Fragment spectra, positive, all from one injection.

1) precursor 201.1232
Very strong, > 50 %: m/z 201.123 [C9H17N2O3+ precursor]
Strong, 15–50 %: m/z 186.100
Medium, 4–15 %: m/z 95.050 [C6H7O+] 109.065 [C7H9O+ loss of C2H8N2O2] 125.024 128.144 137.060 [C8H9O2+ loss of CH8N2O] 137.071 [C7H9N2O+ loss of C2H8O2] 165.055
Weak, ≤ 4 %: m/z 81.034 [C5H5O+] 81.071 [C6H9+] 83.050 [C5H7O+] 84.045 [C4H6NO+] 85.029 [C4H5O2+] 97.029 [C5H5O2+] 99.045 [C5H7O2+] 111.044 [C6H7O2+ loss of C3H10N2O] 113.060 [C6H9O2+ loss of C3H8N2O] 141.055 [C7H9O3+ loss of C2H8N2] 141.066 [C6H9N2O2+ loss of C3H8O] 150.079 183.114 [C9H15N2O2+ loss of H2O]
Annotation: The ion is C9H17N2O3+. Confidence 0.98. RT 51 s.

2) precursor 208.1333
Very strong, > 50 %: m/z 208.133 [C12H18NO2+ precursor]
Strong, 15–50 %: m/z 131.049 [C9H7O+ loss of C3H11NO]
Medium, 4–15 %: m/z 103.055 [C8H7+] 107.050 [C7H7O+] 149.060 [C9H9O2+ loss of C3H9N]
Weak, ≤ 4 %: m/z 79.055 [C6H7+] 148.076 148.112 162.055 162.091 [C10H12NO+ loss of C2H6O] 164.071 [C9H10NO2+ loss of C3H8] 166.072 166.087 176.068 176.107 180.065 180.101 190.050 190.085 190.122
Annotation: The ion is C12H18NO2+. Confidence 1.00. RT 121 s.

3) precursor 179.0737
Very strong, > 50 %: m/z 117.055 [C5H9O3+ loss of C2H6S]
Medium, 4–15 %: m/z 75.045 [C3H7O2+] 89.024 [C3H5O3+ loss of C4H10S] 99.045 [C5H7O2+ loss of C2H8OS] 147.085
Weak, ≤ 4 %: m/z 162.091
Annotation: (4-carboxy-3-hydroxybutyl)-dimethylsulfanium, C[S+](C)CCC(O)CC(=O)O or a close isomer (C7H15O3S, [M]+). Confidence 0.95. RT 37 s.

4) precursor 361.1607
Very strong, > 50 %: m/z 361.160 [C15H25N2O8+ precursor]
Strong, 15–50 %: m/z 269.114 [C12H17N2O5+ loss of C3H8O3]
Medium, 4–15 %: m/z 296.100 317.135 [C13H21N2O7+ loss of C2H4O] 328.126 346.137
Weak, ≤ 4 %: m/z 85.029 [C4H5O2+] 111.044 [C6H7O2+] 152.070 [C8H10NO2+] 184.085 [C8H12N2O3+•] 185.093 [C8H13N2O3+] 199.109 [C9H15N2O3+] 223.107 241.120 [C11H17N2O4+] 244.104 [C7H18NO8+] 255.098 [C11H15N2O5+] 258.123 268.105 293.112 297.109 [C13H17N2O6+ loss of C2H8O2] 302.147 315.119
Annotation: Ion C15H25N2O8+, likely [M+H]+ of C15H24N2O8; structure open. Confidence 0.97. RT 47 s.
Ranked candidates for C15H24N2O8 [M+H]+: COC1=C(NC(C(=O)O)C(C)O)CC(O)(CO)CC1=NC=C(O)CO (in silico), p=6% | COC1=C(NCC(C)=O)CC(O)(CO)C(O)C1=NC(C(=O)O)C(C)O, p=4% | something else, p=90%

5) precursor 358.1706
Very strong, > 50 %: m/z 75.045 [C3H7O2+] 85.029 [C4H5O2+]
Strong, 15–50 %: m/z 83.050 [C5H7O+] 87.045 [C4H7O2+] 97.029 [C5H5O2+] 111.045 [C6H7O2+] 127.039 [C6H7O3+] 129.055 [C6H9O3+] 145.050 [C6H9O4+] 147.065 [C6H11O4+] 163.060 [C6H11O5+]
Medium, 4–15 %: m/z 91.040 [C3H7O3+] 99.045 [C5H7O2+] 101.060 [C5H9O2+] 104.107 109.029 [C6H5O2+] 115.040 [C5H7O3+] 159.066 [C7H11O4+] 177.076 [C7H13O5+] 255.086 [C12H15O6+] 323.078 358.168 [C13H28NO10+ precursor]
Annotation: Ion C13H28NO10+, likely [M+NH4]+ of C13H24O10; structure open. Confidence 0.99. RT 56 s.

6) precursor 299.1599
Very strong, > 50 %: m/z 299.160 [C14H23N2O5+ precursor]
Strong, 15–50 %: m/z 255.098 [C11H15N2O5+ loss of C3H8]
Medium, 4–15 %: m/z 236.092 [C12H14NO4+ loss of C2H9NO] 253.120 [C12H17N2O4+ loss of C2H6O] 264.087 281.111 281.149 282.097 284.137 [C13H20N2O5+•]
Weak, ≤ 4 %: m/z 110.060 [C6H8NO+] 138.055 [C7H8NO2+] 147.080 [C10H11O+] 163.075 175.075 [C11H11O2+] 182.081 [C9H12NO3+] 192.102 [C11H14NO2+] 208.097 [C11H14NO3+ loss of C3H9NO2] 225.123 235.096 [C13H15O4+ loss of CH8N2O] 239.103 [C11H15N2O4+ loss of C3H8O] 253.152 254.100
Annotation: The ion is C14H23N2O5+. Confidence 0.91. RT 130 s.

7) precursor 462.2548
Very strong, > 50 %: m/z 89.060 [C4H9O2+] 133.086 [C6H13O3+] 283.175 [C12H27O7+]
Strong, 15–50 %: m/z 177.112 [C8H17O4+]
Medium, 4–15 %: m/z 195.123 [C8H19O5+] 239.149 [C10H23O6+] 363.107 381.118 409.110 427.122
Weak, ≤ 4 %: m/z 391.099
Annotation: Ion C18H40NO12+, likely [M+NH4]+ of C18H36O12; structure open. Confidence 0.97. RT 164 s.
Ranked candidates for C18H36O12 [M+NH4]+: OCCOCCOCCOCCOCCOCCOC1OC(CO)C(O)C(O)C1O (in silico), p=20% | something else, p=80%

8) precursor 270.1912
Very strong, > 50 %: m/z 89.060 [C4H9O2+] 103.076 [C5H11O2+] 253.165 [C11H25O6+ loss of NH3]
Strong, 15–50 %: m/z 133.086 [C6H13O3+] 147.102 [C7H15O3+]
Medium, 4–15 %: m/z 177.112 [C8H17O4+ loss of C3H11NO2] 209.139 [C9H21O5+ loss of C2H7NO]
Weak, ≤ 4 %: m/z 165.112 252.122
Annotation: Best structure, with high confidence: 2,5,8,11,14-Pentaoxahexadecan-16-ol, COCCOCCOCCOCCOCCO (C11H24O6, [M+NH4]+). Likely class: Organooxygen compounds. Confidence 0.95. RT 197 s.
Ranked candidates for C11H24O6 [M+NH4]+: 2,5,8,11,14-Pentaoxahexadecan-16-ol, COCCOCCOCCOCCOCCO, p=95% | something else, p=5%

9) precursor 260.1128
Very strong, > 50 %: m/z 260.112 [C11H18NO6+ precursor]
Strong, 15–50 %: m/z 152.071 [C8H10NO2+] 214.107 [C10H16NO4+ loss of CH2O2]
Medium, 4–15 %: m/z 94.066 [C6H8N+] 122.060 [C7H8NO+] 124.076 [C7H10NO+] 136.076 [C8H10NO+] 150.055 [C8H8NO2+] 154.086 [C8H12NO2+] 160.097 [C7H14NO3+] 164.071 [C9H10NO2+ loss of C2H8O4] 182.081 [C9H12NO3+ loss of C2H6O3] 186.076 [C8H12NO4+ loss of C3H6O2] 200.092 [C9H14NO4+ loss of C2H4O2] 210.076 [C10H12NO4+ loss of CH6O2] 212.092 [C10H14NO4+ loss of CH4O2] 224.092 [C11H14NO4+ loss of 2 H2O] 242.102
Weak, ≤ 4 %: m/z 100.076 [C5H10NO+] 125.060 [C7H9O2+] 180.065 [C9H10NO3+ loss of C2H8O3] 184.097 [C9H14NO3+ loss of C2H4O3]
Annotation: Ion C11H18NO6+, likely [M+H]+ of C11H17NO6; structure open. Confidence 0.97. RT 67 s.

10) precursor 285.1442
Very strong, > 50 %: m/z 285.145 [C13H21N2O5+ precursor]
Strong, 15–50 %: m/z 197.092 [C9H13N2O3+ loss of C4H8O2]
Medium, 4–15 %: m/z 226.131 239.104 [C11H15N2O4+ loss of C2H6O] 241.081 267.099 267.136 [C13H19N2O4+ loss of H2O] 268.083 270.122 [C12H18N2O5+•]
Weak, ≤ 4 %: m/z 105.070 [C8H9+] 110.060 [C6H8NO+] 128.070 [C6H10NO2+] 136.076 [C8H10NO+] 179.082 [C9H11N2O2+] 194.081 195.113 [C10H15N2O2+ loss of C3H6O3] 196.096 222.076 [C11H12NO4+ loss of C2H9NO] 225.088 [C10H13N2O4+ loss of C3H8O] 240.085 245.113 268.119 [C13H18NO5+ loss of NH3]
Annotation: Ion C13H21N2O5+, likely [M+H]+ of C13H20N2O5; structure open. Confidence 0.94. RT 73 s.
Ranked candidates for C13H20N2O5 [M+H]+: Palythene, CC=CNC1=C(OC)C(=NCC(=O)O)CC(O)(CO)C1, p=30% | something else, p=70%

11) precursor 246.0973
Very strong, > 50 %: m/z 246.097 [C10H16NO6+ precursor]
Strong, 15–50 %: m/z 126.055 [C6H8NO2+] 152.071 [C8H10NO2+ loss of C2H6O4] 187.103 200.092 [C9H14NO4+ loss of CH2O2] 231.093
Medium, 4–15 %: m/z 83.050 [C5H7O+] 84.045 [C4H6NO+] 111.045 [C6H7O2+] 122.061 [C7H8NO+] 125.060 [C7H9O2+] 128.071 [C6H10NO2+] 136.076 [C8H10NO+] 138.055 [C7H8NO2+] 146.081 [C6H12NO3+] 154.086 [C8H12NO2+ loss of C2H4O4] 168.065 [C8H10NO3+ loss of C2H6O3] 172.060 182.081 [C9H12NO3+ loss of CH2O2 + H2O] 186.100 198.076 [C9H12NO4+ loss of CH4O2] 210.076 [C10H12NO4+ loss of 2 H2O]
Annotation: The ion is C10H16NO6+. Confidence 0.98. RT 47 s.

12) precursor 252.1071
Very strong, > 50 %: m/z 127.039 [C6H7O3+]
Medium, 4–15 %: m/z 95.013 [C5H3O2+] 97.029 [C5H5O2+] 99.045 [C5H7O2+] 103.039 [C4H7O3+] 111.044 [C6H7O2+] 115.039 [C5H7O3+] 117.055 [C5H9O3+] 139.039 [C7H7O3+] 157.050 [C7H9O4+ loss of C2H9NO3] 167.034 [C8H7O4+ loss of CH11NO3] 185.045 [C8H9O5+ loss of CH9NO2] 199.060 [C9H11O5+ loss of 2 H2O + NH3] 206.117 234.076 234.112 234.147 235.081 [C9H15O7+ loss of NH3] 247.108
Weak, ≤ 4 %: m/z 180.102 192.101 217.072
Annotation: Ion C9H18NO7+, likely [M+NH4]+ of C9H14O7; structure open. Confidence 0.96. RT 58 s.

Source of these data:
Source given for the study: environmental samples
MS platform: Q Exactive
Preparation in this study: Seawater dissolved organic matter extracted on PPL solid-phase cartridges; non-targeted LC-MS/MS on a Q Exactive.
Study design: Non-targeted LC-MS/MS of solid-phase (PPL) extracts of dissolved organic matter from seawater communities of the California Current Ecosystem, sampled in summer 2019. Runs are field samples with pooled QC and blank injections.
Extract: PPL solid-phase extraction
Setting: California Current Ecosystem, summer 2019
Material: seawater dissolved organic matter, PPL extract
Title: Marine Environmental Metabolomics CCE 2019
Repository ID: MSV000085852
